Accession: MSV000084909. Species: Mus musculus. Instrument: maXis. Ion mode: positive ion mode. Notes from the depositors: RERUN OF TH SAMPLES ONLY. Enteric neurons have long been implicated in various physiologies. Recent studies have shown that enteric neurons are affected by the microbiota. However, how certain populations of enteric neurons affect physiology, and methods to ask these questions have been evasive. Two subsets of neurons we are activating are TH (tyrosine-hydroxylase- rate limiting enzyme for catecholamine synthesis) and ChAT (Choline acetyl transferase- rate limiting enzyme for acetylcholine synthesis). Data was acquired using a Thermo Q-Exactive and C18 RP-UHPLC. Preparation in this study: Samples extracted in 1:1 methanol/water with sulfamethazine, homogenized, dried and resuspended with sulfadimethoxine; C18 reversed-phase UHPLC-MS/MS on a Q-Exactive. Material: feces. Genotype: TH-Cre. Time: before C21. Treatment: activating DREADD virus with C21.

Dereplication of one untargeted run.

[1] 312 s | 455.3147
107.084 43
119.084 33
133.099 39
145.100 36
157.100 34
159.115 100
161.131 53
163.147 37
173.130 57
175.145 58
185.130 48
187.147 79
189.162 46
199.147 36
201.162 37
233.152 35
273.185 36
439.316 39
The ion is C29H43O4+.
Peak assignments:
- 107.084 C8H11+
- 119.084 C9H11+
- 133.099 C10H13+
- 145.100 C11H13+
- 157.100 C12H13+
- 159.115 C12H15+
- 161.131 C12H17+
- 163.147 C12H19+
- 173.130 C13H17+
- 175.145 C13H19+
- 185.130 C14H17+
- 187.147 C14H19+
- 189.162 C14H21+
- 199.147 C15H19+
- 201.162 C15H21+
- 233.152 C15H21O2+

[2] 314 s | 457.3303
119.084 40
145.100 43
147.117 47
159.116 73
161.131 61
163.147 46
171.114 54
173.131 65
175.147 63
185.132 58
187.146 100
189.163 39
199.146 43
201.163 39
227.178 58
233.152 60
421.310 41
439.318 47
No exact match. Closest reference: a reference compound, CC(CCC(=O)O)C1CCC2C3C(O)C(C)C4CC(O)CCC4(C)C3CC(O)C12C ([M+H-2H2O]+ 387.2894), shifted by +70.0419 (+C4H6O). (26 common, 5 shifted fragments) That gives C29H45O4+. The formula is firmer than the structure.
Peak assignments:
- 119.084 C9H11+
- 145.100 C11H13+
- 159.116 C12H15+
- 161.131 C12H17+
- 171.114 C13H15+
- 173.131 C13H17+
- 175.147 C13H19+
- 185.132 C14H17+
- 187.146 C14H19+
- 189.163 C14H21+
- 199.146 C15H19+
- 201.163 C15H21+
- 227.178 C17H23+
- 439.318 C29H43O3+ (H2O lost)

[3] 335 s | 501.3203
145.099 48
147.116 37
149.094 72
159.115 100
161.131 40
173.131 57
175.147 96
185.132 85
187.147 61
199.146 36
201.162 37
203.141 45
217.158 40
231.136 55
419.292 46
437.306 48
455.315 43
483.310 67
The ion is C30H45O6+.
Peak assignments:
- 145.099 C11H13+
- 147.116 C11H15+
- 149.094 C10H13O+
- 159.115 C12H15+
- 161.131 C12H17+
- 173.131 C13H17+
- 175.147 C13H19+
- 185.132 C14H17+
- 187.147 C14H19+
- 199.146 C15H19+
- 201.162 C15H21+
- 203.141 C14H19O+
- 217.158 C15H21O+
- 231.136 C15H19O2+
- 419.292 C29H39O2+ (CH6O4 lost)

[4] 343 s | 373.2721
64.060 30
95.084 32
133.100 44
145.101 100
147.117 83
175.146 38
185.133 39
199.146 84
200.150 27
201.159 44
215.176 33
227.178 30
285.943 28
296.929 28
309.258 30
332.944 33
The ion is C24H37O3+.
Ranked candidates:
- Anagestone acetate, CC(=O)OC1(C(C)=O)CCC2C3CC(C)C4=CCCCC4(C)C3CCC21C as [M+H]+, p=0.19
- cholic acid, CC(CCC(=O)O)C1CCC2C3C(O)CC4CC(O)CCC4(C)C3CC(O)C12C as [M+H-2H2O]+, p=0.06
- CCOC(=O)C1(C2CCO2)CCCC2(C)C3CCC(C(C)C)=CC3=CCC21 as [M+H]+, p=0.04
- not listed, p=0.71
Peak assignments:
- 95.084 C7H11+
- 133.100 C10H13+
- 145.101 C11H13+
- 175.146 C13H19+
- 199.146 C15H19+
- 215.176 C16H23+
- 227.178 C17H23+

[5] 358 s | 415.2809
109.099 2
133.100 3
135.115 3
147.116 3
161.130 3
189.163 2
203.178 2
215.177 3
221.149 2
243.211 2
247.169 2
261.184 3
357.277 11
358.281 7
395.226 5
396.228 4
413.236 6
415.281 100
The ion is C24H40NaO4+. Likely class: Steroids and steroid derivatives.
Peak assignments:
- 109.099 C8H13+
- 133.100 C10H13+
- 135.115 C10H15+
- 147.116 C11H15+
- 161.130 C12H17+
- 189.163 C14H21+
- 203.178 C15H23+
- 215.177 C16H23+
- 221.149 C12H22NaO2+
- 357.277 C24H37O2+ (H3NaO2 lost)
- 415.281 C24H40NaO4+ (precursor)

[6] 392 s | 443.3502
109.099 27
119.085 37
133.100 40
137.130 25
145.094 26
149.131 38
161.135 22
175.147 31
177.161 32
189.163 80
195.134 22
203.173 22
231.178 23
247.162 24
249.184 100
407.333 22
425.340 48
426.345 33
The ion is C29H47O3+.
Peak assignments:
- 109.099 C8H13+
- 119.085 C9H11+
- 133.100 C10H13+
- 137.130 C10H17+
- 149.131 C11H17+
- 175.147 C13H19+
- 177.161 C13H21+
- 189.163 C14H21+
- 249.184 C16H25O2+
- 426.345 C29H46O2+•

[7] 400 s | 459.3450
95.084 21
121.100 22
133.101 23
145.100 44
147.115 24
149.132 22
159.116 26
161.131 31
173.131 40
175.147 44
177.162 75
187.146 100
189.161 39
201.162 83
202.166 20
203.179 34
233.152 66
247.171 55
Likely formula C29H46O4 ([M+H]+, ion C29H47O4+). Likely class: Prenol lipids.
Peak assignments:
- 95.084 C7H11+
- 121.100 C9H13+
- 133.101 C10H13+
- 145.100 C11H13+
- 147.115 C11H15+
- 149.132 C11H17+
- 159.116 C12H15+
- 161.131 C12H17+
- 173.131 C13H17+
- 175.147 C13H19+
- 177.162 C13H21+
- 187.146 C14H19+
- 189.161 C14H21+
- 201.162 C15H21+
- 203.179 C15H23+
- 233.152 C15H21O2+

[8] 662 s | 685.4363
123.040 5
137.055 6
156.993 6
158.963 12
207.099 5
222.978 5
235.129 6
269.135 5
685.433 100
Not annotated.

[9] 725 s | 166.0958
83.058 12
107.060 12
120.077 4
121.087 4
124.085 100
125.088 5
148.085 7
Likely formula C8H11N3O ([M+H]+, ion C8H12N3O+).
Peak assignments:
- 83.058 C4H7N2+ (C4H5NO lost)
- 107.060 C6H7N2+ (C2H5NO lost)
- 124.085 C6H10N3+ (C2H2O lost)
- 148.085 C8H10N3+ (H2O lost)
